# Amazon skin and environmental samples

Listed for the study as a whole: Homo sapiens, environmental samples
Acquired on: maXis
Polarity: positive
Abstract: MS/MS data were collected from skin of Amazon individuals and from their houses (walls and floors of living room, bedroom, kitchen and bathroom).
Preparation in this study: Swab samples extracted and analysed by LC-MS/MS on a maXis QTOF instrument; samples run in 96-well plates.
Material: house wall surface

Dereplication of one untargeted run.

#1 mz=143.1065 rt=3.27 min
strong (>30%): 83.0867 97.1022 [C7H13+ (CH2O2 lost)] 107.0859 [C8H11+ (2 H2O lost)] 125.0968 [C8H13O+ (H2O lost)] 143.1071 [C8H15O2+ (precursor)]
medium (5-30%): 82.0732 85.0684 91.0540 [C7H7+ (CH8O2 lost)] 97.0630 97.9660 99.9099 101.0957 [C6H13O+ (C2H2O lost)] 114.0978 115.0746 [C6H11O2+ (C2H4 lost)] 124.0796 125.0581 126.0978 127.0939
Call: Composition C8H15O2+; not identified further. Likely class: Lactones. Confidence 0.99.
Structure candidates for C8H14O2 [M+H]+, most likely first: 9% CCCC1CCCC(=O)O1; 6% 4,6-dimethyloxepan-2-one, CC1COC(=O)CC(C)C1; 4% gamma-Octanolactone, CCCCC1CCC(=O)O1; 3% 7-ethyloxepan-2-one, CCC1CCCCC(=O)O1; 78% none of these

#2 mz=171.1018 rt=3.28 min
strong (>30%): 97.1008 [C7H13+ (C2H2O3 lost)] 125.0964 [C8H13O+ (CH2O2 lost)] 153.0922 171.1021 [C9H15O3+ (precursor)]
medium (5-30%): 79.0542 [C6H7+ (C3H8O3 lost)] 83.0854 [C6H11+ (C3H4O3 lost)] 85.0673 87.0415 95.0886 98.1053 107.0844 117.0708 [C9H9+ (3 H2O lost)] 126.0965 128.1067 145.0640 152.1130 160.0804 161.1183
Call: Composition C9H15O3+; not identified further. Confidence 1.00.

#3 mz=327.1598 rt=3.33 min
strong (>30%): 137.0601 [C8H9O2+] 163.0762 [C10H11O2+] 295.1331 [C19H19O3+ (CH4O lost)] 327.1599 [C20H23O4+ (precursor)]
medium (5-30%): 103.0524 109.0645 [C7H9O+] 133.0641 [C9H9O+] 135.0811 [C9H11O+] 151.0748 [C9H11O2+] 157.0633 165.0880 189.1279 [C13H17O+] 249.0961 291.1989 293.2132 296.1389 309.2084 325.2010
Call: Composition C20H23O4+; not identified further. May be an in-source fragment. Confidence 1.00.
